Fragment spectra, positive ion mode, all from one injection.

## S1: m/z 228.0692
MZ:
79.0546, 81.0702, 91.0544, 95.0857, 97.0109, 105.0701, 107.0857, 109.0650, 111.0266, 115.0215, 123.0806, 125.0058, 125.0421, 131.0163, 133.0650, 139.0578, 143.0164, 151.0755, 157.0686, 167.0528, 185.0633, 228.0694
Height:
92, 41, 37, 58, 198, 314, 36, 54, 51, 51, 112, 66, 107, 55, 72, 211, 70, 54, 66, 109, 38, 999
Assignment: Tentative composition C10H14NO3S+. RT = 2.6 min.
Peak formulas, by exact mass: 228.0694 C10H14NO3S+ (precursor) | 185.0633 C9H13O2S+ loss of HNCO | 167.0528 C9H11OS+ loss of CH3NO2 | 157.0686 C8H13OS+ loss of C2HNO2 | 151.0755 C9H11O2+ loss of CH3NOS | 143.0164 C6H7O2S+ loss of C4H7NO | 139.0578 C8H11S+ loss of C2H3NO3 | 133.0650 C9H9O+ loss of CH5NO2S | 131.0163 C5H7O2S+ loss of C5H7NO | 125.0421 C7H9S+ | 125.0058 C6H5OS+ | 123.0806 C8H11O+ | 115.0215 C5H7OS+ | 111.0266 C6H7S+ | 109.0650 C7H9O+ | 107.0857 C8H11+ | 105.0701 C8H9+ | 97.0109 C5H5S+ | 95.0857 C7H11+ | 91.0544 C7H7+ | 81.0702 C6H9+ | 79.0546 C6H7+

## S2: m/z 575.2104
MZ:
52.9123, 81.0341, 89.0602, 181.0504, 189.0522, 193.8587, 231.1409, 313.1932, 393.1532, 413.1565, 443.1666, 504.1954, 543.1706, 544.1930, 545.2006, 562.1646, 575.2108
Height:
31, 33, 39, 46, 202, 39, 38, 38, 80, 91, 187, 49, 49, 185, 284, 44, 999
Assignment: Ion C27H36NaO12+, likely [M+Na]+ of C27H36O12; structure open. RT = 3.0 min.
Peak formulas, by exact mass: 575.2108 C27H36NaO12+ (precursor) | 545.2006 C26H34NaO11+ loss of CH2O | 544.1930 C26H33NaO11+• | 504.1954 C24H33NaO10+• | 443.1666 C22H28NaO8+ | 413.1565 C21H26NaO7+ | 393.1532 C18H26NaO8+ | 189.0522 C9H10NaO3+ | 181.0504 C9H9O4+ | 89.0602 C4H9O2+ | 81.0341 C5H5O+
Chance of each structure for C27H36O12 [M+Na]+: Lyoniside, COc1cc(C2c3c(cc(OC)c(O)c3OC)CC(CO)C2COC2OCC(O)C(O)C2O)cc(OC)c1O, p=0.17 | Prupaside, COc1cc(CC2COC(c3cc(OC)c(O)c(OC)c3)C2COC2OCC(O)C(O)C2O)cc(OC)c1O, p=0.05 | COc1cc(C2c3c(cc(OC)c(OC4OCC(O)C(O)C4O)c3OC)CC(CO)C2CO)cc(OC)c1O, p=0.04 | other, p=0.74

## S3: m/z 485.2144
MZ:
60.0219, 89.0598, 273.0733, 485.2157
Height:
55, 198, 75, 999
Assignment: Ion formula C25H34NaO8+; adduct and structure open. RT = 3.5 min.
Peak formulas, by exact mass: 485.2157 C25H34NaO8+ (precursor) | 273.0733 C13H14NaO5+ | 89.0598 C4H9O2+

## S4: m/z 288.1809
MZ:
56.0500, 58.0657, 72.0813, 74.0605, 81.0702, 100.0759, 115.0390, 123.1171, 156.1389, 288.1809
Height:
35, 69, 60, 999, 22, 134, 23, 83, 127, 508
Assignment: Ion C14H26NO5+, likely [M+H]+ of C14H25NO5; structure open. RT = 2.6 min.
Peak formulas, by exact mass: 288.1809 C14H26NO5+ (precursor) | 156.1389 C9H18NO+ | 123.1171 C9H15+ | 100.0759 C5H10NO+ | 74.0605 C3H8NO+ | 72.0813 C4H10N+ | 58.0657 C3H8N+
Chance of each structure for C14H25NO5 [M+H]+: COC(=O)CCC(=O)OC1CC(C)(C)N(O)C(C)(C)C1, p=0.16 | CC1(C)CC(OC(=O)CCCC(=O)O)CC(C)(C)N1O (in silico), p=0.11 | CC(CC(=O)O)C(=O)OC1CC(C)(C)N(O)C(C)(C)C1, p=0.04 | other, p=0.69

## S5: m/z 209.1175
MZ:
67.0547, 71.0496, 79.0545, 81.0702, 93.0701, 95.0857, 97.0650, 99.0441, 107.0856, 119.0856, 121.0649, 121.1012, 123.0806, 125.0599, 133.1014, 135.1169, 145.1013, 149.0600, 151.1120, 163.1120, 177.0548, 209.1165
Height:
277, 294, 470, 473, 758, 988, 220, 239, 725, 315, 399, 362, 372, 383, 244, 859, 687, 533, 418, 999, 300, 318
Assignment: Ion formula C12H17O3+; adduct and structure open. RT = 3.4 min.
Peak formulas, by exact mass: 209.1165 C12H17O3+ (precursor) | 163.1120 C11H15O+ loss of CH2O2 | 151.1120 C10H15O+ loss of C2H2O2 | 149.0600 C9H9O2+ loss of C3H8O | 145.1013 C11H13+ loss of CH2O2 + H2O | 135.1169 C10H15+ loss of C2H2O3 | 133.1014 C10H13+ loss of C2H4O3 | 125.0599 C7H9O2+ loss of C5H8O | 123.0806 C8H11O+ loss of C4H6O2 | 121.1012 C9H13+ loss of C3H4O3 | 121.0649 C8H9O+ loss of C4H8O2 | 119.0856 C9H11+ loss of C3H6O3 | 107.0856 C8H11+ | 99.0441 C5H7O2+ | 97.0650 C6H9O+ | 95.0857 C7H11+ | 93.0701 C7H9+ | 81.0702 C6H9+ | 79.0545 C6H7+ | 71.0496 C4H7O+ | 67.0547 C5H7+

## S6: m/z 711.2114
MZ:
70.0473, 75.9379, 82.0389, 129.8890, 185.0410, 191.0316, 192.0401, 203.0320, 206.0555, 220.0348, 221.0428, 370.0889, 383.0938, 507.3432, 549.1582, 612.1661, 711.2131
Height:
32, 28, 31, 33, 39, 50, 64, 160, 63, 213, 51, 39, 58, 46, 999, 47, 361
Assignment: Ion C30H40NaO18+, likely [M+Na]+ of C30H40O18; structure open. RT = 2.7 min.
Peak formulas, by exact mass: 711.2131 C30H40NaO18+ (precursor) | 549.1582 C24H30NaO13+ | 221.0428 C9H10NaO5+ | 220.0348 C9H9NaO5+• | 203.0320 C9H8NaO4+ | 191.0316 C8H8NaO4+
Chance of each structure for C30H40O18 [M+Na]+: COc1cc(OC2OC(COC(=O)c3cc(OC)c(OC4OC(CO)C(O)C(O)C4O)c(OC)c3)C(O)C(O)C2O)cc(OC)c1OC (in silico), p=0.13 | COc1cc(C(=O)OCC2OC(Oc3c(OC)cc(CO)cc3OC)C(O)C(O)C2O)cc(OC)c1OC1OC(CO)C(O)C(O)C1O (in silico), p=0.08 | other, p=0.79

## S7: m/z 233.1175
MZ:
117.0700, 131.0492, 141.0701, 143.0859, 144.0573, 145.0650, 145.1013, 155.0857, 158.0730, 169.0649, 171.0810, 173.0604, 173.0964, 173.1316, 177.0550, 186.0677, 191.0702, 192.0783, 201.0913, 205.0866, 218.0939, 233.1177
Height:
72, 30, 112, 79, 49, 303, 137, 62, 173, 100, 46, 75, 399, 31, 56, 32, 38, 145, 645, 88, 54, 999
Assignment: Ion formula C14H17O3+; adduct and structure open. RT = 2.7 min.
Peak formulas, by exact mass: 233.1177 C14H17O3+ (precursor) | 205.0866 C12H13O3+ loss of C2H4 | 201.0913 C13H13O2+ loss of CH4O | 192.0783 C11H12O3+• | 191.0702 C11H11O3+ loss of C3H6 | 177.0550 C10H9O3+ loss of C4H8 | 173.0964 C12H13O+ loss of C2H4O2 | 173.0604 C11H9O2+ loss of C3H8O | 171.0810 C12H11O+ loss of C2H6O2 | 169.0649 C12H9O+ loss of C2H8O2 | 158.0730 C11H10O+• | 155.0857 C12H11+ loss of C2H6O3 | 145.1013 C11H13+ loss of C3H4O3 | 145.0650 C10H9O+ loss of C4H8O2 | 143.0859 C11H11+ loss of C3H6O3 | 141.0701 C11H9+ loss of C3H8O3 | 131.0492 C9H7O+ | 117.0700 C9H9+

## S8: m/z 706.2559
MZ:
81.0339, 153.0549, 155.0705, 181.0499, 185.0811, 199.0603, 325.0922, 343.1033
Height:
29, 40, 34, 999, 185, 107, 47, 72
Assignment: Ion C30H44NO18+, likely [M+NH4]+ of C30H40O18; structure open. Class: Tannins. RT = 2.7 min.
Peak formulas, by exact mass: 343.1033 C15H19O9+ | 325.0922 C15H17O8+ | 199.0603 C9H11O5+ | 185.0811 C9H13O4+ | 181.0499 C9H9O4+ | 153.0549 C8H9O3+

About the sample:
Species: Homo sapiens
Instrument: Q Exactive
Study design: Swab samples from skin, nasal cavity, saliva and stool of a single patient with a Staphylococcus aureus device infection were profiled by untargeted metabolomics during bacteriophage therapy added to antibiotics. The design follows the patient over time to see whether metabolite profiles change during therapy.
Material: skin swab
Treatment: bacteriophage therapy with antibiotics
Extract: ethanol-water (1:1)
Time: day 18
Method: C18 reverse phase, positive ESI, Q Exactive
Clinical group: Staphylococcus aureus device infection
Data set: Bacteriophage
